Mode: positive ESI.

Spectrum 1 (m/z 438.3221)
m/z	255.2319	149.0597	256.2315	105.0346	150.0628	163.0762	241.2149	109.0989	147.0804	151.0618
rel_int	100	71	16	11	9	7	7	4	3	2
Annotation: C25H44NO5+; most likely C25H40O5 as [M+NH4]+. No structure assigned. Confidence 0.95. Retention 495 s.
Peaks: 105.0346: C7H5O+ | 149.0597: C9H9O2+ | 163.0762: C10H11O2+ | 241.2149: C15H29O2+ loss of C10H15NO3 | 255.2319: C16H31O2+ loss of C9H13NO3
Possible structures for C25H40O5 [M+NH4]+ (probability): CCCCCCCCCCCCCC(=O)OCCOCCOC(=O)c1ccccc1 (in silico): 0.21 | not listed: 0.79

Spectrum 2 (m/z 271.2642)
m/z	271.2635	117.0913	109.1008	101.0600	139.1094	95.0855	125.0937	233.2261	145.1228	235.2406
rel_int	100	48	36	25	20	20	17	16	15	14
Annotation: C17H35O2+; most likely C17H34O2 as [M+H]+. No structure assigned. Confidence 0.97. Retention 472 s.
Peaks: 95.0855: C7H11+ loss of C10H24O2 | 101.0600: C5H9O2+ loss of C12H26 | 109.1008: C8H13+ loss of C9H22O2 | 117.0913: C6H13O2+ loss of C11H22 | 125.0937: C8H13O+ loss of C9H22O | 139.1094: C9H15O+ loss of C8H20O | 145.1228: C8H17O2+ loss of C9H18 | 235.2406: C17H31+ loss of 2 H2O | 271.2635: precursor

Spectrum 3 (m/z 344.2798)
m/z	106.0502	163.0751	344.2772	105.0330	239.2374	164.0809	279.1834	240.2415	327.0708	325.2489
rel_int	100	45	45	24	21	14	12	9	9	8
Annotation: Composition C19H38NO4+; not identified further. Confidence 0.94. Retention 349 s.
Peaks: 105.0330: C7H5O+ | 106.0502: C3H8NO3+ | 163.0751: C10H11O2+ loss of C9H27NO2 | 239.2374: C16H31O+ loss of C3H7NO3 | 344.2772: precursor

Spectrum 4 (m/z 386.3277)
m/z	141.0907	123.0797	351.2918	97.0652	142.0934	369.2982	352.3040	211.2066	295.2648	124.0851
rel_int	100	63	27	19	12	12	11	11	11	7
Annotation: C22H44NO4+; most likely C22H40O4 as [M+NH4]+. No structure assigned. Confidence 0.93. Retention 468 s.
Peaks: 97.0652: C6H9O+ | 123.0797: C8H11O+ | 141.0907: C8H13O2+ | 211.2066: C14H27O+ loss of C8H17NO3 | 295.2648: C19H35O2+ loss of C3H9NO2 | 369.2982: C22H41O4+ loss of NH3

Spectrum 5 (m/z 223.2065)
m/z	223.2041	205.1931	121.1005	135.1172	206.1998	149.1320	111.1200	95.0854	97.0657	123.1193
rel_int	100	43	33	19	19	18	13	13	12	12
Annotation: Composition C15H27O+; not identified further. Confidence 1.00. Retention 414 s.
Peaks: 95.0854: C7H11+ loss of C8H16O | 97.0657: C6H9O+ loss of C9H18 | 121.1005: C9H13+ loss of C6H14O | 135.1172: C10H15+ loss of C5H12O | 149.1320: C11H17+ loss of C4H10O | 205.1931: C15H25+ loss of H2O | 223.2041: precursor
Possible structures for C15H26O [M+H]+ (probability): Bisabolol, CC(C)=CCCC(C)(O)C1CC=C(C)CC1: 0.24 | nerolidol, C=CC(C)(O)CCC=C(C)CCC=C(C)C: 0.06 | not listed: 0.70

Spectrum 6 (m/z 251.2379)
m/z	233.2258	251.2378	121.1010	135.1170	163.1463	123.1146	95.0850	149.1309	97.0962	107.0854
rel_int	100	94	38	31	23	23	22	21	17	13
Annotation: Composition C17H31O+; not identified further. Confidence 0.98. Retention 452 s.
Peaks: 95.0850: C7H11+ loss of C10H20O | 107.0854: C8H11+ loss of C9H20O | 121.1010: C9H13+ loss of C8H18O | 123.1146: C9H15+ loss of C8H16O | 135.1170: C10H15+ loss of C7H16O | 149.1309: C11H17+ loss of C6H14O | 163.1463: C12H19+ loss of C5H12O | 233.2258: C17H29+ loss of H2O | 251.2378: precursor

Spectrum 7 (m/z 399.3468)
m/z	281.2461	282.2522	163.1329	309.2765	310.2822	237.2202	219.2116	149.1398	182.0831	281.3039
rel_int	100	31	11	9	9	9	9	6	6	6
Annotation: C24H47O4+; most likely C24H46O4 as [M+H]+. No structure assigned. Likely class: Fatty Acyls. Confidence 0.92. Retention 522 s.
Peaks: 163.1329: C8H19O3+ | 219.2116: C16H27+ loss of C8H20O4 | 237.2202: C16H29O+ loss of C8H18O3 | 281.2461: C18H33O2+ loss of C6H14O2 | 309.2765: C20H37O2+ loss of C4H10O2
Possible structures for C24H46O4 [M+H]+ (probability): CCCCCCC=CCCCCCCCC(=O)OCCOCCOCCCC (in silico): 0.21 | not listed: 0.79

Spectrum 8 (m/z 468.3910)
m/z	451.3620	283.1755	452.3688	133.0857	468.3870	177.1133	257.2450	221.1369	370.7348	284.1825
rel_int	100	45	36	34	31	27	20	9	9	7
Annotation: Composition C24H54NO7+; not identified further. Likely class: Organooxygen compounds. Confidence 0.97. Retention 399 s.
Peaks: 257.2450: C16H33O2+ | 283.1755: C12H27O7+ loss of C12H27N | 451.3620: C24H51O7+ loss of NH3 | 468.3870: precursor

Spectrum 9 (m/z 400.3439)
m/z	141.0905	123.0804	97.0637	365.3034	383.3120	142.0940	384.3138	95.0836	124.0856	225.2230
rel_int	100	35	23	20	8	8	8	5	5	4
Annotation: C23H46NO4+; most likely C23H42O4 as [M+NH4]+. No structure assigned. Confidence 0.95. Retention 480 s.
Peaks: 95.0836: C7H11+ | 97.0637: C6H9O+ | 123.0804: C8H11O+ | 141.0905: C8H13O2+ | 365.3034: C23H41O3+ loss of H2O + NH3 | 383.3120: C23H43O4+ loss of NH3

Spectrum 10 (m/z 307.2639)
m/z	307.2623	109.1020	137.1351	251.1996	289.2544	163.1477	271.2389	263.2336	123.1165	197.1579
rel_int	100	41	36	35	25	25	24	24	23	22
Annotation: Composition C20H35O2+; not identified further. Confidence 0.99. Retention 445 s.
Peaks: 109.1020: C8H13+ loss of C12H22O2 | 123.1165: C9H15+ loss of C11H20O2 | 163.1477: C12H19+ loss of C8H16O2 | 251.1996: C16H27O2+ loss of C4H8 | 263.2336: C18H31O+ loss of C2H4O | 271.2389: C20H31+ loss of 2 H2O | 289.2544: C20H33O+ loss of H2O | 307.2623: precursor

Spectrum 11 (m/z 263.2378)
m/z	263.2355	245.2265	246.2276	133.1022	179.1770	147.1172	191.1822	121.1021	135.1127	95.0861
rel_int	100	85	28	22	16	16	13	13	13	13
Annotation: Composition C18H31O+; not identified further. Confidence 0.98. Retention 449 s.
Peaks: 95.0861: C7H11+ loss of C11H20O | 121.1021: C9H13+ loss of C9H18O | 133.1022: C10H13+ loss of C8H18O | 147.1172: C11H15+ loss of C7H16O | 179.1770: C13H23+ loss of C5H8O | 245.2265: C18H29+ loss of H2O | 263.2355: precursor

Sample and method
Source: Homo sapiens
Acquired on: maXis
Study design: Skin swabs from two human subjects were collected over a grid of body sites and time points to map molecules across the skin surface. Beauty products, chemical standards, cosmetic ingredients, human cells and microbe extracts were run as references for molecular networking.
Material: skin swab
Study: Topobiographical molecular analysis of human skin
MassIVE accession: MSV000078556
